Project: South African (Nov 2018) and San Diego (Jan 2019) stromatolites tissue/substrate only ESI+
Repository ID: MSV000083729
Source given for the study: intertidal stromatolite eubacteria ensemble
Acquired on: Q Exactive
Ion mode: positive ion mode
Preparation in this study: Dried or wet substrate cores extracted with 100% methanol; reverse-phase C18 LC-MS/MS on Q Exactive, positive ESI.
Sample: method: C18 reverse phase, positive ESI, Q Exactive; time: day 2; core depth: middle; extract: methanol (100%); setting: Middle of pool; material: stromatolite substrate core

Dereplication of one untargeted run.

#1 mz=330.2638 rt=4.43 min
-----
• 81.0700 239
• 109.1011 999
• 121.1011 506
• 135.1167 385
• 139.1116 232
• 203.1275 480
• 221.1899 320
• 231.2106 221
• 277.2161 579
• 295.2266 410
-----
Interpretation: Ion formula C18H36NO4+; adduct and structure open. Confidence 1.00.
Fragment ions: 295.2266 = C18H31O3+ | 277.2161 = C18H29O2+ | 231.2106 = C17H27+ | 221.1899 = C15H25O+ | 203.1275 = C10H19O4+ | 139.1116 = C9H15O+ | 135.1167 = C10H15+ | 121.1011 = C9H13+ | 109.1011 = C8H13+ | 81.0700 = C6H9+

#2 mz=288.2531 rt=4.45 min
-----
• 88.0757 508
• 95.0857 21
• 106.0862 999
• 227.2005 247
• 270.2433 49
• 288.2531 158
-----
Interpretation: Lauryl diethanolamide, CCCCCCCCCCCC(=O)N(CCO)CCO or a close isomer (C16H33NO3, [M+H]+). Confidence 0.99.
Chance of each structure for C16H33NO3 [M+H]+: 0.16 Lauryl diethanolamide, CCCCCCCCCCCC(=O)N(CCO)CCO | 0.84 something else
Fragment ions: 288.2531 = precursor | 270.2433 = C16H32NO2+ | 227.2005 = C14H27O2+ | 106.0862 = C4H12NO2+ | 88.0757 = C4H10NO+

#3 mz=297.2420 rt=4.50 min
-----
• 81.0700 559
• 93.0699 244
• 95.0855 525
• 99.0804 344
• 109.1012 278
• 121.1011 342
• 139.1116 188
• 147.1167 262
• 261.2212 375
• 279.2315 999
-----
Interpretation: Ion formula C18H33O3+; adduct and structure open. Confidence 1.00.
Fragment ions: 279.2315 = C18H31O2+ | 261.2212 = C18H29O+ | 147.1167 = C11H15+ | 139.1116 = C9H15O+ | 121.1011 = C9H13+ | 109.1012 = C8H13+ | 99.0804 = C6H11O+ | 95.0855 = C7H11+ | 93.0699 = C7H9+ | 81.0700 = C6H9+

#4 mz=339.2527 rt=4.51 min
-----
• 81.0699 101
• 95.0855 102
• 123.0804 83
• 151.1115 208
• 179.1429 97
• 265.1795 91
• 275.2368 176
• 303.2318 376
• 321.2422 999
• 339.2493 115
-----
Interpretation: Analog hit: FA 18:2;O | [M+H]+ | delta +42.0106 | +C2H2O. Ion C20H35O4+, neutral C20H34O4. The formula is firmer than the structure.
Fragment ions: 339.2493 = precursor | 321.2422 = C20H33O3+ | 303.2318 = C20H31O2+ | 275.2368 = C19H31O+ | 265.1795 = C16H25O3+ | 179.1429 = C12H19O+ | 151.1115 = C10H15O+ | 123.0804 = C8H11O+ | 95.0855 = C7H11+ | 81.0699 = C6H9+

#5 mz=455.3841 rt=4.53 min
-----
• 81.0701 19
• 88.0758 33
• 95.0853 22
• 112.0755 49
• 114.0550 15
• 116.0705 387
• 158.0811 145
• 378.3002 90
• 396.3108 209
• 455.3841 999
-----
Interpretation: Ion formula C26H51N2O4+; adduct and structure open. Class: Carboxylic acids and derivatives. Confidence 1.00.
Fragment ions: 455.3841 = precursor | 396.3108 = C23H42NO4+ | 378.3002 = C23H40NO3+ | 158.0811 = C7H12NO3+ | 116.0705 = C5H10NO2+ | 112.0755 = C6H10NO+ | 95.0853 = C7H11+ | 88.0758 = C4H10NO+ | 81.0701 = C6H9+

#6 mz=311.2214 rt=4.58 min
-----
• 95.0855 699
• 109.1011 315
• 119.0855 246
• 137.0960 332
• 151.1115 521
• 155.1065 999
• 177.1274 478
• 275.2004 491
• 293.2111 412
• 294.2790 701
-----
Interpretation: Ion formula C18H31O4+; adduct and structure open. Confidence 1.00.
Fragment ions: 293.2111 = C18H29O3+ | 275.2004 = C18H27O2+ | 177.1274 = C12H17O+ | 155.1065 = C9H15O2+ | 151.1115 = C10H15O+ | 137.0960 = C9H13O+ | 119.0855 = C9H11+ | 109.1011 = C8H13+ | 95.0855 = C7H11+

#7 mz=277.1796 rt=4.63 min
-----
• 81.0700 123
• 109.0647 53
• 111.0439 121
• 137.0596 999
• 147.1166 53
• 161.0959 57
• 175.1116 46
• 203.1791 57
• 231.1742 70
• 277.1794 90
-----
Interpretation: Ion formula C17H25O3+; adduct and structure open. Confidence 1.00.
Fragment ions: 277.1794 = precursor | 231.1742 = C16H23O+ | 203.1791 = C15H23+ | 175.1116 = C12H15O+ | 161.0959 = C11H13O+ | 147.1166 = C11H15+ | 137.0596 = C8H9O2+ | 111.0439 = C6H7O2+ | 109.0647 = C7H9O+ | 81.0700 = C6H9+

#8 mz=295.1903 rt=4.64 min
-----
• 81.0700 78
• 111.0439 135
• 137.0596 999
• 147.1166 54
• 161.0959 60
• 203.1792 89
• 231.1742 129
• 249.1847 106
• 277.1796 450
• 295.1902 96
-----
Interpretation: Ion formula C17H27O4+; adduct and structure open. Confidence 0.99.
Fragment ions: 295.1902 = precursor | 277.1796 = C17H25O3+ | 249.1847 = C16H25O2+ | 231.1742 = C16H23O+ | 203.1792 = C15H23+ | 161.0959 = C11H13O+ | 147.1166 = C11H15+ | 137.0596 = C8H9O2+ | 111.0439 = C6H7O2+ | 81.0700 = C6H9+
